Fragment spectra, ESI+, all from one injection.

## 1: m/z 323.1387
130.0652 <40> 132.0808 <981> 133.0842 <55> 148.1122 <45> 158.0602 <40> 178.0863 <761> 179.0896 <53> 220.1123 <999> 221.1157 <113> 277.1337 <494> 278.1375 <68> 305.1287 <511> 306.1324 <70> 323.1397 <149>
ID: Likely formula C19H18N2O3 ([M+H]+, ion C19H19N2O3+). It comes off at 212 s.
Candidates for C19H18N2O3 [M+H]+, with the chance of each: O=C(CNC(Cc1ccccc1)C(=O)O)c1c[nH]c2ccccc12 (in silico) (0.19); none of these (0.81)
Annotated peaks: m/z 130.0652 C9H8N+ (loss of C10H11NO3); m/z 132.0808 C9H10N+ (loss of C10H9NO3); m/z 148.1122 C10H14N+ (loss of C9H5NO3); m/z 158.0602 C10H8NO+ (loss of C9H11NO2); m/z 178.0863 C10H12NO2+ (loss of C9H7NO); m/z 220.1123 C16H14N+ (loss of C3H5NO3); m/z 277.1337 C18H17N2O+ (loss of CH2O2); m/z 305.1287 C19H17N2O2+ (loss of H2O); m/z 323.1397 C19H19N2O3+ precursor

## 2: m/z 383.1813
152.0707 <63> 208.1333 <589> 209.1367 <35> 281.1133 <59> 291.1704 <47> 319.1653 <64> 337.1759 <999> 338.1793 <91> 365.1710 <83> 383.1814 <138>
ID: Formula C18H26N2O7 ([M+H]+), rings plus double bonds: 7. No structure assigned. It comes off at 247 s.
Annotated peaks: m/z 152.0707 C8H10NO2+; m/z 208.1333 C12H18NO2+ (loss of C6H9NO5); m/z 281.1133 C13H17N2O5+ (loss of C5H10O2); m/z 291.1704 C16H23N2O3+ (loss of C2H4O4); m/z 319.1653 C17H23N2O4+ (loss of CH2O2 + H2O); m/z 337.1759 C17H25N2O5+ (loss of CH2O2); m/z 365.1710 C18H25N2O6+ (loss of H2O); m/z 383.1814 C18H27N2O7+ precursor

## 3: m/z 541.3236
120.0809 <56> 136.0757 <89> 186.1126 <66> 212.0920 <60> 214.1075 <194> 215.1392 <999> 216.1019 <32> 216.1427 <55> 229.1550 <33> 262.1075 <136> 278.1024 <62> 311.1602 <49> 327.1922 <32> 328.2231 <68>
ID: Likely formula C26H44N4O8 ([M+H]+, ion C26H45N4O8+). It comes off at 241 s.
Annotated peaks: m/z 136.0757 C8H10NO+; m/z 186.1126 C9H16NO3+; m/z 212.0920 C10H14NO4+; m/z 214.1075 C10H16NO4+; m/z 215.1392 C10H19N2O3+; m/z 262.1075 C14H16NO4+; m/z 278.1024 C14H16NO5+; m/z 311.1602 C15H23N2O5+; m/z 328.2231 C16H30N3O4+

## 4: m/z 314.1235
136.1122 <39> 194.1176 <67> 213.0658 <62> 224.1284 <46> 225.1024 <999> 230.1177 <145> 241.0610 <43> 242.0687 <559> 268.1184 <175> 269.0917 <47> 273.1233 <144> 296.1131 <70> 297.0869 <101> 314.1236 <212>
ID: Unknown. It comes off at 234 s.

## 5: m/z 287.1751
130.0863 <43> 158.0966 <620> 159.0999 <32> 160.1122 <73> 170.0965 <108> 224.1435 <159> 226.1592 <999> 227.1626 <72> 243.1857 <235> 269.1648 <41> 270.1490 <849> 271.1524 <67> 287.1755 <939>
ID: Likely formula C17H22N2O2 ([M+H]+, ion C17H23N2O2+). It comes off at 232 s.
Annotated peaks: m/z 130.0863 C6H12NO2+ (loss of C11H11N); m/z 158.0966 C11H12N+ (loss of C6H11NO2); m/z 160.1122 C11H14N+ (loss of C6H9NO2); m/z 170.0965 C12H12N+ (loss of C5H11NO2); m/z 224.1435 C16H18N+ (loss of CH5NO2); m/z 226.1592 C16H20N+ (loss of CH3NO2); m/z 243.1857 C16H23N2+ (loss of CO2); m/z 269.1648 C17H21N2O+ (loss of H2O); m/z 270.1490 C17H20NO2+ (loss of NH3); m/z 287.1755 C17H23N2O2+ precursor

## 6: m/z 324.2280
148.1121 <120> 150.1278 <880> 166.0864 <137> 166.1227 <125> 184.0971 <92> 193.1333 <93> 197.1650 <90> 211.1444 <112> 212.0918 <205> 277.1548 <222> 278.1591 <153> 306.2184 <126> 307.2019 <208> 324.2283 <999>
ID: Best ion formula, uncertain: C17H30N3O3+. It comes off at 215 s.
Annotated peaks: m/z 148.1121 C10H14N+ (loss of C7H16N2O3); m/z 150.1278 C10H16N+ (loss of C7H14N2O3); m/z 166.0864 C9H12NO2+ (loss of C8H18N2O); m/z 166.1227 C10H16NO+ (loss of C7H14N2O2); m/z 184.0971 C9H14NO3+ (loss of C8H16N2); m/z 193.1333 C11H17N2O+ (loss of C6H13NO2); m/z 197.1650 C11H21N2O+ (loss of C6H9NO2); m/z 211.1444 C11H19N2O2+ (loss of C6H11NO); m/z 306.2184 C17H28N3O2+ (loss of H2O); m/z 307.2019 C17H27N2O3+ (loss of NH3); m/z 324.2283 C17H30N3O3+ precursor

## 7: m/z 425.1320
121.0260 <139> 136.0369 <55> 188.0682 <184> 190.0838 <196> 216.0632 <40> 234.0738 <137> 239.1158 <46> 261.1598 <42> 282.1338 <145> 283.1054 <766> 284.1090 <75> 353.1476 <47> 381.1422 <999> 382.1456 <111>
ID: Likely formula C20H22N2O7 ([M+Na]+, ion C20H22N2NaO7+). It comes off at 250 s.
Annotated peaks: m/z 121.0260 C5H6NaO2+; m/z 136.0369 C5H7NNaO2+; m/z 188.0682 C9H11NNaO2+; m/z 190.0838 C9H13NNaO2+; m/z 216.0632 C10H11NNaO3+; m/z 234.0738 C10H13NNaO4+ (loss of C10H9NO3); m/z 239.1158 C13H16N2NaO+ (loss of C7H6O6); m/z 282.1338 C14H20NO5+ (loss of C6H2NNaO2); m/z 283.1054 C14H16N2NaO3+ (loss of C6H6O4); m/z 353.1476 C18H22N2NaO4+ (loss of C2O3); m/z 381.1422 C19H22N2NaO5+ (loss of CO2)

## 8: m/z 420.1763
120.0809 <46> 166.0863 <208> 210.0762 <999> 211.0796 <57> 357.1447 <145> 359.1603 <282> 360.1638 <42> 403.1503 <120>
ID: The ion is C20H26N3O7+. It comes off at 251 s.
Annotated peaks: m/z 166.0863 C9H12NO2+; m/z 210.0762 C10H12NO4+; m/z 357.1447 C19H21N2O5+ (loss of CH5NO2); m/z 359.1603 C19H23N2O5+ (loss of CH3NO2); m/z 403.1503 C20H23N2O7+ (loss of NH3)

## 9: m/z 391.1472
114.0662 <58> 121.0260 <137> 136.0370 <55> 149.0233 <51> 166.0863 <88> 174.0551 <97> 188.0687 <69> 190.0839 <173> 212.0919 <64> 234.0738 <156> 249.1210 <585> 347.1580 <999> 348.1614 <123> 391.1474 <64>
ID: Likely formula C17H24N2O7 ([M+Na]+, ion C17H24N2NaO7+). It comes off at 230 s.
Annotated peaks: m/z 121.0260 C5H6NaO2+; m/z 136.0370 C5H7NNaO2+; m/z 149.0233 C8H5O3+; m/z 166.0863 C9H12NO2+; m/z 174.0551 C10H8NO2+; m/z 188.0687 C9H11NNaO2+; m/z 190.0839 C9H13NNaO2+; m/z 212.0919 C10H14NO4+ (loss of C7H10NNaO3); m/z 234.0738 C10H13NNaO4+ (loss of C7H11NO3); m/z 249.1210 C11H18N2NaO3+ (loss of C6H6O4); m/z 347.1580 C16H24N2NaO5+ (loss of CO2); m/z 391.1474 C17H24N2NaO7+ precursor

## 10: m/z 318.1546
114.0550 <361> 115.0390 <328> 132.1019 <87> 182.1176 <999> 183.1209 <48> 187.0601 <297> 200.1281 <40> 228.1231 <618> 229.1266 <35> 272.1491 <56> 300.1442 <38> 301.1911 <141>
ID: Likely formula C14H23NO7 ([M+H]+, ion C14H24NO7+). It comes off at 219 s.
Annotated peaks: m/z 114.0550 C5H8NO2+; m/z 115.0390 C5H7O3+; m/z 132.1019 C6H14NO2+ (loss of C8H10O5); m/z 182.1176 C10H16NO2+ (loss of C4H8O5); m/z 187.0601 C8H11O5+ (loss of C6H13NO2); m/z 228.1231 C11H18NO4+ (loss of C3H6O3); m/z 272.1491 C13H22NO5+ (loss of CH2O2)

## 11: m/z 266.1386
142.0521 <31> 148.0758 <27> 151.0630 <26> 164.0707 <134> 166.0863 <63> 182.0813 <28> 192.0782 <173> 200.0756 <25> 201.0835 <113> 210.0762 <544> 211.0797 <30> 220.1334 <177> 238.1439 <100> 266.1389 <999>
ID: The ion is C14H20NO4+. It comes off at 234 s.
Annotated peaks: m/z 148.0758 C9H10NO+ (loss of C5H10O3); m/z 164.0707 C9H10NO2+ (loss of C5H10O2); m/z 166.0863 C9H12NO2+ (loss of C5H8O2); m/z 182.0813 C9H12NO3+ (loss of C5H8O); m/z 192.0782 C11H12O3+•; m/z 210.0762 C10H12NO4+ (loss of C4H8); m/z 220.1334 C13H18NO2+ (loss of CH2O2); m/z 238.1439 C13H20NO3+ (loss of CO); m/z 266.1389 C14H20NO4+ precursor

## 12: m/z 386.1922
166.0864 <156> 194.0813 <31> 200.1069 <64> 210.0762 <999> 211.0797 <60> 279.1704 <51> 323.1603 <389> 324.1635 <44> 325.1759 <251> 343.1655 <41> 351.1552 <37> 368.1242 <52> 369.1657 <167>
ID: The ion is C17H28N3O7+. Likely class: Carboxylic acids and derivatives. It comes off at 239 s.
Annotated peaks: m/z 166.0864 C9H12NO2+; m/z 200.1069 C13H14NO+ (loss of C4H14N2O6); m/z 210.0762 C10H12NO4+ (loss of C7H16N2O3); m/z 279.1704 C15H23N2O3+ (loss of C2H5NO4); m/z 323.1603 C16H23N2O5+ (loss of CH5NO2); m/z 325.1759 C16H25N2O5+ (loss of CH3NO2); m/z 369.1657 C17H25N2O7+ (loss of NH3)

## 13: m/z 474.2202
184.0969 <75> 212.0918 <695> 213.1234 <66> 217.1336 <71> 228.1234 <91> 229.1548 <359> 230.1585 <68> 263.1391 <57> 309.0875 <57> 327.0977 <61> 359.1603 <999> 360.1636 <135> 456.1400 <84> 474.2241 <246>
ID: No confident match or formula. It comes off at 220 s.

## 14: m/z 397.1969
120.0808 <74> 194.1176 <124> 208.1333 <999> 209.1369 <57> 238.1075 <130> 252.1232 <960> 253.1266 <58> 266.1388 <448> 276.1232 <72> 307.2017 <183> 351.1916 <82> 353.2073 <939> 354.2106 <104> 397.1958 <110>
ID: Likely formula C19H28N2O7 ([M+H]+, ion C19H29N2O7+). It comes off at 233 s.
Annotated peaks: m/z 194.1176 C11H16NO2+; m/z 208.1333 C12H18NO2+ (loss of C7H11NO5); m/z 238.1075 C12H16NO4+ (loss of C7H13NO3); m/z 252.1232 C13H18NO4+ (loss of C6H11NO3); m/z 266.1388 C14H20NO4+ (loss of C5H9NO3); m/z 276.1232 C15H18NO4+ (loss of C4H11NO3); m/z 307.2017 C17H27N2O3+ (loss of C2H2O4); m/z 351.1916 C18H27N2O5+ (loss of CH2O2); m/z 353.2073 C18H29N2O5+ (loss of CO2); m/z 397.1958 C19H29N2O7+ precursor

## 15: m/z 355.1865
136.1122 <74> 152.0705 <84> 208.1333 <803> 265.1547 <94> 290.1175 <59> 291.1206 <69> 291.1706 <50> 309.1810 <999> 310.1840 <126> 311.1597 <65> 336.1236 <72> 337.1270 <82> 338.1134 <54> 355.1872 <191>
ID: The ion is C17H27N2O6+. Likely class: Carboxylic acids and derivatives. It comes off at 249 s.
Annotated peaks: m/z 136.1122 C9H14N+; m/z 152.0705 C8H10NO2+; m/z 208.1333 C12H18NO2+ (loss of C5H9NO4); m/z 265.1547 C14H21N2O3+ (loss of C3H6O3); m/z 291.1706 C16H23N2O3+ (loss of CH2O2 + H2O); m/z 309.1810 C16H25N2O4+ (loss of CH2O2); m/z 311.1597 C15H23N2O5+ (loss of C2H4O); m/z 355.1872 C17H27N2O6+ precursor

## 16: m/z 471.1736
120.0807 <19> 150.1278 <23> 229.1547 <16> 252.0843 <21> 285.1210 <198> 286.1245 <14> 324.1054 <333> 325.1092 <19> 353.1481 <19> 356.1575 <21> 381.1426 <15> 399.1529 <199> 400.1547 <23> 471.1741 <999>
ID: Likely formula C22H28N2O8 ([M+Na]+, ion C22H28N2NaO8+). It comes off at 242 s.
Annotated peaks: m/z 150.1278 C10H16N+; m/z 229.1547 C11H21N2O3+; m/z 252.0843 C10H15NNaO5+; m/z 285.1210 C14H18N2NaO3+ (loss of C8H10O5); m/z 324.1054 C13H19NNaO7+ (loss of C9H9NO); m/z 353.1481 C18H22N2NaO4+ (loss of C4H6O4); m/z 381.1426 C19H22N2NaO5+ (loss of C3H6O3); m/z 399.1529 C19H24N2NaO6+ (loss of C3H4O2); m/z 471.1741 C22H28N2NaO8+ precursor

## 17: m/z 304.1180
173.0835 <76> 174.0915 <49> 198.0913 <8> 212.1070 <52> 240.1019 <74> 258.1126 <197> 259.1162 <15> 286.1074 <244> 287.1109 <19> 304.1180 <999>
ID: The ion is C16H18NO5+. It comes off at 222 s.
Annotated peaks: m/z 173.0835 C11H11NO+•; m/z 174.0915 C11H12NO+ (loss of C5H6O4); m/z 212.1070 C14H14NO+ (loss of C2H4O4); m/z 240.1019 C15H14NO2+ (loss of CH2O2 + H2O); m/z 258.1126 C15H16NO3+ (loss of CH2O2); m/z 286.1074 C16H16NO4+ (loss of H2O); m/z 304.1180 C16H18NO5+ precursor

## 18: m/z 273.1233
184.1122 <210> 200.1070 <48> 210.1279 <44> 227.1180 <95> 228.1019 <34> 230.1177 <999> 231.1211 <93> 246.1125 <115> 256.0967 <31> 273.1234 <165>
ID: Likely formula C15H16N2O3 ([M+H]+, ion C15H17N2O3+). It comes off at 235 s.
Annotated peaks: m/z 184.1122 C13H14N+ (loss of C2H3NO3); m/z 200.1070 C13H14NO+ (loss of C2H3NO2); m/z 227.1180 C14H15N2O+ (loss of CH2O2); m/z 230.1177 C14H16NO2+ (loss of HNCO); m/z 246.1125 C14H16NO3+ (loss of HCN); m/z 273.1234 C15H17N2O3+ precursor

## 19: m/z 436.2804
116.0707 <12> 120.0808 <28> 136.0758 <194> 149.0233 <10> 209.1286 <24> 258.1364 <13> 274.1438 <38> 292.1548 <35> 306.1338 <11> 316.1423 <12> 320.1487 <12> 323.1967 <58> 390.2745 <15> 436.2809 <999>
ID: Best ion formula, uncertain: C23H38N3O5+. It comes off at 247 s.
Annotated peaks: m/z 116.0707 C5H10NO2+; m/z 136.0758 C8H10NO+; m/z 149.0233 C8H5O3+; m/z 209.1286 C11H17N2O2+; m/z 274.1438 C16H20NO3+ (loss of C7H18N2O2); m/z 292.1548 C16H22NO4+ (loss of C7H16N2O); m/z 306.1338 C16H20NO5+ (loss of C7H18N2); m/z 320.1487 C17H22NO5+ (loss of C6H16N2); m/z 323.1967 C17H27N2O4+ (loss of C6H11NO); m/z 390.2745 C22H36N3O3+ (loss of CH2O2); m/z 436.2809 C23H38N3O5+ precursor

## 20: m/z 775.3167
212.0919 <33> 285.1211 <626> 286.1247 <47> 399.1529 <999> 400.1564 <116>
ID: The ion is C38H48N4NaO12+. It comes off at 218 s.
Annotated peaks: m/z 285.1211 C14H18N2NaO3+; m/z 399.1529 C19H24N2NaO6+

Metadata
Sample origin: Bacillus sp. YR335
Acquired on: Q Exactive
This injection: material: culture supernatant; method: C18 reverse phase, positive mode, Q Exactive; extract: methanol-water (1:1); strain: Bacillus sp. YR335; medium: R2A
Dataset: Populus trees 153 microbial isolates
